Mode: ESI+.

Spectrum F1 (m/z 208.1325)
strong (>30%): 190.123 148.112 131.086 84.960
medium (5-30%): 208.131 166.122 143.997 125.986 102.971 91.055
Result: Assigned ions: 190.123 C12H16NO+, 148.112 C10H14N+, 131.086 C10H11+, 91.055 C7H7+. The ion is C12H18NO2+. Estimated probability 1.00. Observed at 3.6 min.

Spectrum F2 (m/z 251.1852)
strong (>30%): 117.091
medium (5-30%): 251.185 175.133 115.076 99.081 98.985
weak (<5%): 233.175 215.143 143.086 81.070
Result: Main product ions: 175.133 C9H19O3+, 117.091 C6H13O2+, 115.076 C6H11O2+, 99.081 C6H11O+. C12H27O5+; most likely C12H26O5 as [M+H]+. No structure assigned. Likely class: Organooxygen compounds. Estimated probability 0.98. Observed at 3.7 min.
Chance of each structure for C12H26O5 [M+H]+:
0.29 CC(O)COCC(C)OC(C)COCC(C)O
0.18 Tetrapropylene glycol, CC(O)COC(C)COC(C)COC(C)CO
0.17 CC(O)COC(C)COCC(C)OCC(C)O
0.09 1-[2-[2-(2-hydroxypropoxy)propoxy]propoxy]propan-2-ol, CC(O)COCC(C)OCC(C)OCC(C)O
0.09 3-[3-[3-(3-hydroxypropoxy)propoxy]propoxy]propan-1-ol, OCCCOCCCOCCCOCCCO
0.18 other

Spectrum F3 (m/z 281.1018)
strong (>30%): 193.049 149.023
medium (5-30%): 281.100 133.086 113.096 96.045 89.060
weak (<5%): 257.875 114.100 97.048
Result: Main product ions: 193.049 C10H9O4+, 149.023 C8H5O3+, 133.086 C6H13O3+, 113.096 C7H13O+, 89.060 C4H9O2+. The ion is C14H17O6+. Estimated probability 0.99. Observed at 3.7 min.
Chance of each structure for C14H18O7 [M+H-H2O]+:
0.30 2-[2-[2-(2-hydroxyethoxy)ethoxy]ethoxycarbonyl]benzoic acid, O=C(O)c1ccccc1C(=O)OCCOCCOCCO
0.05 4-[2-[2-(2-hydroxyethoxy)ethoxy]ethoxycarbonyl]benzoic acid, O=C(O)c1ccc(C(=O)OCCOCCOCCO)cc1
0.04 O=C(OCCO)c1ccccc1C(=O)OCCOCCO (in silico)
0.61 other

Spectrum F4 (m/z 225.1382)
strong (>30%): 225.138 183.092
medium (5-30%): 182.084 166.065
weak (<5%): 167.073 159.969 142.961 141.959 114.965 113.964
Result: Peaks explained: 183.092 C12H11N2+, 166.065 C12H8N+. C15H17N2+; most likely C15H16N2 as [M+H]+. No structure assigned. Estimated probability 0.96. Observed at 3.7 min.

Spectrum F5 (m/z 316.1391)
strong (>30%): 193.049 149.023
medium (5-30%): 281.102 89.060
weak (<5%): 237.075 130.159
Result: Fragments: 281.102 C14H17O6+, 237.075 C12H13O5+, 149.023 C8H5O3+, 89.060 C4H9O2+. C14H22NO7+; most likely C14H18O7 as [M+NH4]+. No structure assigned. Likely class: Benzene and substituted derivatives. Estimated probability 1.00. Observed at 3.7 min.
Chance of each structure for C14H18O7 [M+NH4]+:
0.08 4-[2-[2-(2-hydroxyethoxy)ethoxy]ethoxycarbonyl]benzoic acid, O=C(O)c1ccc(C(=O)OCCOCCOCCO)cc1
0.07 2-[2-[2-(2-hydroxyethoxy)ethoxy]ethoxycarbonyl]benzoic acid, O=C(O)c1ccccc1C(=O)OCCOCCOCCO
0.04 O=C(OCCO)c1ccccc1C(=O)OCCOCCO (in silico)
0.81 other

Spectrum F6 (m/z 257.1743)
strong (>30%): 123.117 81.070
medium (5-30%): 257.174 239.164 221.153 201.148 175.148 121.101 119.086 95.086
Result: Assigned ions: 221.153 C14H21O2+, 123.117 C9H15+, 121.101 C9H13+, 81.070 C6H9+. C14H25O4+; most likely C14H24O4 as [M+H]+. No structure assigned. Estimated probability 0.91. Observed at 3.7 min.

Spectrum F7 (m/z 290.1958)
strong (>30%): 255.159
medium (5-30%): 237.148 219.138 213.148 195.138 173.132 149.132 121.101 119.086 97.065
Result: The ion is C14H28NO5+. Estimated probability 1.00. Observed at 3.8 min.

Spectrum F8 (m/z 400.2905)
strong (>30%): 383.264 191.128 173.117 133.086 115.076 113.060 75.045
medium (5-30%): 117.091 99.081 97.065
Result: Fragment formulas: 383.264 C18H39O8+, 191.128 C9H19O4+, 173.117 C9H17O3+, 133.086 C6H13O3+, 115.076 C6H11O2+, 75.045 C3H7O2+. C18H42NO8+; most likely C18H38O8 as [M+NH4]+. No structure assigned. Estimated probability 0.90. Observed at 3.9 min.

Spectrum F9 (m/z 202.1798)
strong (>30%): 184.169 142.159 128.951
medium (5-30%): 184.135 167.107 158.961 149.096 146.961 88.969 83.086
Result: Peaks explained: 184.169 C11H22NO+, 142.159 C9H20N+. C11H24NO2+; most likely C11H23NO2 as [M+H]+. No structure assigned. Estimated probability 0.99. Observed at 3.9 min.
Chance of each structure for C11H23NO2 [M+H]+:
0.08 N-(8-hydroxynonyl)acetamide, CC(=O)NCCCCCCCC(C)O
0.06 N-(9-hydroxynonyl)acetamide, CC(=O)NCCCCCCCCCO
0.86 other

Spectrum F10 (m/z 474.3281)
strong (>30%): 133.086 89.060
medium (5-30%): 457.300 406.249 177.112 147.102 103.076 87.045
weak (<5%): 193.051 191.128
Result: Fragment formulas: 177.112 C8H17O4+, 133.086 C6H13O3+, 89.060 C4H9O2+. C21H48NO10+; most likely C21H44O10 as [M+NH4]+. No structure assigned. Likely class: Organooxygen compounds. Estimated probability 0.96. Observed at 4.0 min.
Chance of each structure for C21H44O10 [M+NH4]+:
0.12 CCOCCOCCOCCOCCOCCOCCOCCOCCOCCOC
0.88 other

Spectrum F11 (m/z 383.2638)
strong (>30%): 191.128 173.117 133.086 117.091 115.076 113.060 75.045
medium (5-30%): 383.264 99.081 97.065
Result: Peaks explained: 133.086 C6H13O3+, 115.076 C6H11O2+. C18H39O8+; most likely C18H38O8 as [M+H]+. No structure assigned. Likely class: Organooxygen compounds. Estimated probability 0.95. Observed at 4.0 min.

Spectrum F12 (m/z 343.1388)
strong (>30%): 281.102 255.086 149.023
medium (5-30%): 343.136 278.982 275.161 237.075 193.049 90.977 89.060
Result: Fragment formulas: 281.102 C14H17O6+, 149.023 C8H5O3+. C16H23O8+; most likely C16H22O8 as [M+H]+. No structure assigned. Likely class: Benzene and substituted derivatives. Estimated probability 0.96. Observed at 4.1 min.
Chance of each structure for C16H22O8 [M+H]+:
0.11 bis[2-(2-hydroxyethoxy)ethyl] benzene-1,3-dicarboxylate, O=C(OCCOCCO)c1cccc(C(=O)OCCOCCO)c1
0.10 bis[2-(2-hydroxyethoxy)ethyl] benzene-1,4-dicarboxylate, O=C(OCCOCCO)c1ccc(C(=O)OCCOCCO)cc1
0.79 other

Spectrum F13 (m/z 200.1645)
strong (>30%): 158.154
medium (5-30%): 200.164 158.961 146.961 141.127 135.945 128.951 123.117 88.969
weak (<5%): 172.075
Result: The ion is C11H22NO2+. This ion alone may not settle the call. Estimated probability 0.93. Observed at 4.1 min.

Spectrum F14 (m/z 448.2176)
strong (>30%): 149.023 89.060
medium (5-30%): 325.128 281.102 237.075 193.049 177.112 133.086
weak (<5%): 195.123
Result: Main product ions: 149.023 C8H5O3+, 89.060 C4H9O2+. C20H34NO10+; most likely C20H30O10 as [M+NH4]+. No structure assigned. Likely class: Benzene and substituted derivatives. Estimated probability 0.99. Observed at 4.1 min.
Chance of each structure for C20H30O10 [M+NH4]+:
0.43 O=C(OCCOCCOCCO)c1ccccc1C(=O)OCCOCCOCCO
0.06 O=C(OCCOCCOCCO)c1ccc(C(=O)OCCOCCOCCO)cc1
0.05 O=C(OCCOCCO)c1ccccc1C(=O)OCCOCCOCCOCCO (in silico)
0.46 other

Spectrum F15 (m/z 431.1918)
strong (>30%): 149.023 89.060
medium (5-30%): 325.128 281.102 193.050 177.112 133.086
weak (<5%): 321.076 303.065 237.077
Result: Fragment formulas: 149.023 C8H5O3+, 89.060 C4H9O2+. C20H31O10+; most likely C20H30O10 as [M+H]+. No structure assigned. Likely class: Benzene and substituted derivatives. Estimated probability 0.99. Observed at 4.1 min.
Chance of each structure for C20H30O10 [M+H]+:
0.45 O=C(OCCOCCOCCO)c1ccccc1C(=O)OCCOCCOCCO
0.05 O=C(OCCOCCO)c1ccccc1C(=O)OCCOCCOCCOCCO (in silico)
0.50 other

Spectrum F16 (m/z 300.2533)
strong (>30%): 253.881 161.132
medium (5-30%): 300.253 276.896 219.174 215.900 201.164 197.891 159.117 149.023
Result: Main product ions: 219.174 C15H23O+, 201.164 C15H21+, 161.132 C12H17+. The ion is C17H34NO3+. Estimated probability 0.91. Observed at 4.2 min.

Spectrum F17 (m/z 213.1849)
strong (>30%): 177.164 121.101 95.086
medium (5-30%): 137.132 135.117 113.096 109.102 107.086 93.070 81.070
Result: Main product ions: 177.164 C13H21+, 95.086 C7H11+. C13H25O2+; most likely C13H24O2 as [M+H]+. No structure assigned. Estimated probability 0.87. Observed at 4.2 min.

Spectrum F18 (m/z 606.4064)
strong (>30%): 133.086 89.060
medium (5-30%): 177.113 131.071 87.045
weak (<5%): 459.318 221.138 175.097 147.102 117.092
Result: Assigned ions: 133.086 C6H13O3+, 89.060 C4H9O2+. C27H60NO13+; most likely C27H56O13 as [M+NH4]+. No structure assigned. Likely class: Organooxygen compounds. Estimated probability 0.99. Observed at 4.2 min.

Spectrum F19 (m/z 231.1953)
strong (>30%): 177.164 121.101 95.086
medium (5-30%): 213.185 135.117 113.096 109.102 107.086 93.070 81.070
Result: Peaks explained: 177.164 C13H21+, 121.101 C9H13+, 95.086 C7H11+. C13H27O3+; most likely C13H26O3 as [M+H]+. No structure assigned. Estimated probability 0.97. Observed at 4.2 min.

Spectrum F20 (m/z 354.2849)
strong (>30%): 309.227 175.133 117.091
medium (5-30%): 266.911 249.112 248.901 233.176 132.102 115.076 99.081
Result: Peaks explained: 309.227 C15H33O6+, 175.133 C9H19O3+, 117.091 C6H13O2+, 115.076 C6H11O2+, 99.081 C6H11O+. C17H40NO6+; most likely C17H36O6 as [M+NH4]+. No structure assigned. Likely class: Organooxygen compounds. Estimated probability 0.93. Observed at 4.3 min.
Chance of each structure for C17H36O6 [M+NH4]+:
0.43 CCOCC(C)OCC(C)OCC(C)OCC(C)OCC(C)O
0.11 CCOC(C)COC(C)COC(C)COC(C)COC(C)CO
0.03 CCOCCCOCCCOCCCOCCCOCCCO (in silico)
0.43 other

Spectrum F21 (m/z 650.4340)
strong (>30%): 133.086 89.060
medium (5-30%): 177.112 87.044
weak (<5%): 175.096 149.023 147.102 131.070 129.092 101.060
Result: Fragment formulas: 133.086 C6H13O3+, 89.060 C4H9O2+. C29H64NO14+; most likely C29H60O14 as [M+NH4]+. No structure assigned. Likely class: Organooxygen compounds. Estimated probability 0.92. Observed at 4.3 min.

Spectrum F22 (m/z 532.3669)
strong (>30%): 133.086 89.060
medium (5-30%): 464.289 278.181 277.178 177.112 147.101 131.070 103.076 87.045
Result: C24H54NO11+; most likely C24H50O11 as [M+NH4]+. No structure assigned. Likely class: Organooxygen compounds. Estimated probability 0.93. Observed at 4.3 min.
Chance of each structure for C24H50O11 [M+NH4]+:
0.08 CC(CO)OCC(C)OCC(C)OCC(C)OCCOCCOCCOCCOCCOCCO (in silico)
0.08 CCCCOCCOCCOCCOCCOCCOCCOCCOCCOCCOCCO
0.04 CCC(C)OCCOCCOCCOCCOCCOCCOCCOCCOCCOCCO
0.80 other

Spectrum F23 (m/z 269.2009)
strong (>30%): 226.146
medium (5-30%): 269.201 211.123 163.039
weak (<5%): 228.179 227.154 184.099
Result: C18H25N2+; most likely C18H24N2 as [M+H]+. No structure assigned. Estimated probability 1.00. Observed at 4.3 min.
Chance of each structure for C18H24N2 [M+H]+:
0.22 4-N-phenyl-1-N,4-N-di(propan-2-yl)benzene-1,4-diamine, CC(C)Nc1ccc(N(c2ccccc2)C(C)C)cc1
0.03 N-propan-2-yl-4-[4-(propan-2-ylamino)phenyl]aniline, CC(C)Nc1ccc(-c2ccc(NC(C)C)cc2)cc1
0.75 other

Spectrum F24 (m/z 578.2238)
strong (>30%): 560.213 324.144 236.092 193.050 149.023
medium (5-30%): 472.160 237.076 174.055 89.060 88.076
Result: Main product ions: 560.213 C28H34NO11+, 324.144 C16H22NO6+, 149.023 C8H5O3+. C28H36NO12+; most likely C28H35NO12 as [M+H]+. No structure assigned. Likely class: Benzene and substituted derivatives. Estimated probability 0.98. Observed at 4.4 min.

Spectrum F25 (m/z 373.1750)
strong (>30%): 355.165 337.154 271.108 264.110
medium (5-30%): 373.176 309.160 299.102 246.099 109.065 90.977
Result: Peaks explained: 355.165 C20H23N2O4+, 337.154 C20H21N2O3+, 309.160 C19H21N2O2+, 299.102 C16H15N2O4+, 271.108 C15H15N2O3+, 109.065 C7H9O+. C20H25N2O5+; most likely C20H24N2O5 as [M+H]+. No structure assigned. Estimated probability 0.84. Observed at 4.4 min.

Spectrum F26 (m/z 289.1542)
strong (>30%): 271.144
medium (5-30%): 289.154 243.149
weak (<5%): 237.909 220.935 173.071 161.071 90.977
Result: Peaks explained: 271.144 C16H19N2O2+, 243.149 C15H19N2O+. C16H21N2O3+; most likely C16H20N2O3 as [M+H]+. No structure assigned. Likely class: Diazanaphthalenes. Estimated probability 0.97. Observed at 4.5 min.
Chance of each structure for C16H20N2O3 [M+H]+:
0.14 O=C(O)CCCCCCCc1nc(=O)c2ccccc2[nH]1 (in silico)
0.86 other

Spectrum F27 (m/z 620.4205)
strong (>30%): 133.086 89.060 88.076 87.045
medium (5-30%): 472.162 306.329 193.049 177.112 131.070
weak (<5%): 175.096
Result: Fragment formulas: 193.049 C10H9O4+, 177.112 C8H17O4+, 133.086 C6H13O3+, 131.070 C6H11O3+, 89.060 C4H9O2+, 87.045 C4H7O2+. The ion is C28H62NO13+. Likely class: Organooxygen compounds. Estimated probability 0.98. Observed at 4.5 min.

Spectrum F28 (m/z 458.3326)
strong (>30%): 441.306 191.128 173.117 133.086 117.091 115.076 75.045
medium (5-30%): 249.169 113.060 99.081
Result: Fragments: 441.306 C21H45O9+, 191.128 C9H19O4+, 173.117 C9H17O3+, 133.086 C6H13O3+, 115.076 C6H11O2+, 75.045 C3H7O2+. C21H48NO9+; most likely C21H44O9 as [M+NH4]+. No structure assigned. Likely class: Organooxygen compounds. Estimated probability 0.99. Observed at 4.5 min.

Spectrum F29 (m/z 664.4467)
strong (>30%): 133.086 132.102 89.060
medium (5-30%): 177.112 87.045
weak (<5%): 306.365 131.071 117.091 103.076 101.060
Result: Main product ions: 133.086 C6H13O3+, 89.060 C4H9O2+. The ion is C30H66NO14+. Likely class: Organooxygen compounds. Estimated probability 0.97. Observed at 4.5 min.

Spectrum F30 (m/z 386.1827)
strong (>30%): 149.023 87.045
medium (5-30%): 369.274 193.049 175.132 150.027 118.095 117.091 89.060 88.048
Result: Fragment formulas: 149.023 C8H5O3+, 87.045 C4H7O2+. C18H28NO8+; most likely C18H24O8 as [M+NH4]+. No structure assigned. Estimated probability 0.98. Observed at 4.6 min.

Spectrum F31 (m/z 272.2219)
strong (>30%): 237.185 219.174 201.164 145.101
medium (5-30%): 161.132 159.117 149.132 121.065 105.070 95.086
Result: Fragment formulas: 237.185 C15H25O2+, 219.174 C15H23O+, 201.164 C15H21+, 149.132 C11H17+, 145.101 C11H13+, 95.086 C7H11+. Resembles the [M+NH4]+ spectrum of 2-(7-hydroxy-6-methyloctyl)-2H-furan-5-one (CC(O)C(C)CCCCCC1C=CC(=O)O1, m/z 244.1907); the precursor differs by +C2H4. So [M+NH4]+ of C15H26O3. The formula is firmer than the structure. Observed at 4.6 min.

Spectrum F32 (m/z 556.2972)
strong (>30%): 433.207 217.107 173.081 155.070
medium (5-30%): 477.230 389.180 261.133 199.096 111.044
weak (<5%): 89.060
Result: Peaks explained: 261.133 C12H21O6+, 217.107 C10H17O5+, 199.096 C10H15O4+, 173.081 C8H13O4+, 155.070 C8H11O3+, 111.044 C6H7O2+. C24H46NO13+; most likely C24H42O13 as [M+NH4]+. No structure assigned. Likely class: Carboxylic acids and derivatives. Estimated probability 0.97. Observed at 4.6 min.
Chance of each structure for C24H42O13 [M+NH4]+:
0.18 O=C(CCCCC(=O)OCCOCCOC(=O)CCCCC(=O)OCCOCCO)OCCOCCO (in silico)
0.82 other

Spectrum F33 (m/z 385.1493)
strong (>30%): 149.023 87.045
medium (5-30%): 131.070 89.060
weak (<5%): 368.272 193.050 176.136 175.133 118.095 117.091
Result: Fragments: 149.023 C8H5O3+, 87.045 C4H7O2+. C18H25O9+; most likely C18H24O9 as [M+H]+. No structure assigned. Likely class: Benzene and substituted derivatives. Estimated probability 0.97. Observed at 4.7 min.
Chance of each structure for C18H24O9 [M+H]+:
0.08 CC(=O)OCCOCCOCCOCCOC(=O)c1ccccc1C(=O)O (in silico)
0.08 CC(=O)OCCOCCOC(=O)c1ccccc1C(=O)OCCOCCO (in silico)
0.84 other

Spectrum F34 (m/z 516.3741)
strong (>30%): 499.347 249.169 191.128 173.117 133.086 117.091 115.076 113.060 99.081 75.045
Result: Peaks explained: 133.086 C6H13O3+, 115.076 C6H11O2+. C24H54NO10+; most likely C24H50O10 as [M+NH4]+. No structure assigned. Estimated probability 0.96. Observed at 4.7 min.

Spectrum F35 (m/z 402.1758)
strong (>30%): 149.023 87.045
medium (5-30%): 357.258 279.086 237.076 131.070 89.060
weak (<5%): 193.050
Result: Main product ions: 149.023 C8H5O3+, 87.045 C4H7O2+. C18H28NO9+; most likely C18H24O9 as [M+NH4]+. No structure assigned. Likely class: Benzene and substituted derivatives. Estimated probability 1.00. Observed at 4.8 min.
Chance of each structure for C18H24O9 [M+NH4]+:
0.20 CC(=O)OCCOCCOC(=O)c1ccccc1C(=O)OCCOCCO (in silico)
0.80 other

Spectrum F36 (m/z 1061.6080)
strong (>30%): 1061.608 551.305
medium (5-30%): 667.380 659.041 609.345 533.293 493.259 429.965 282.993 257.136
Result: Unknown. Observed at 4.8 min.

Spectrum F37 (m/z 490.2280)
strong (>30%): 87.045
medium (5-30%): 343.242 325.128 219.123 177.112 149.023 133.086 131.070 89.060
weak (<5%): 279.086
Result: Fragment formulas: 149.023 C8H5O3+, 89.060 C4H9O2+, 87.045 C4H7O2+. C22H36NO11+; most likely C22H32O11 as [M+NH4]+. No structure assigned. Likely class: Benzene and substituted derivatives. Estimated probability 0.97. Observed at 4.8 min.

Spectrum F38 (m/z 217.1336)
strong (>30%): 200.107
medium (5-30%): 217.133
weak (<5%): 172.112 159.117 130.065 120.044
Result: C13H17N2O+; most likely C13H16N2O as [M+H]+. No structure assigned. Estimated probability 0.92. Observed at 4.8 min.
Chance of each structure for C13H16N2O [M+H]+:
0.40 1'H-spiro[cyclohexane-1,2'-quinazolin]-4'(3'H)-one, OC1=NC2(CCCCC2)Nc2ccccc21
0.13 6-methoxy-2,3,4,9-tetrahydro-1H-carbazol-3-amine, COc1ccc2[nH]c3c(c2c1)CC(N)CC3
0.47 other

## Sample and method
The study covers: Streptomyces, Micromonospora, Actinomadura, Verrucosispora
Acquired on: Q Exactive
This injection: material: bacterial culture crude extract; medium: medium A1; time: 7 days; strain: PTE-010; method: Q Exactive, C18, positive mode; extract: ethyl acetate
Project: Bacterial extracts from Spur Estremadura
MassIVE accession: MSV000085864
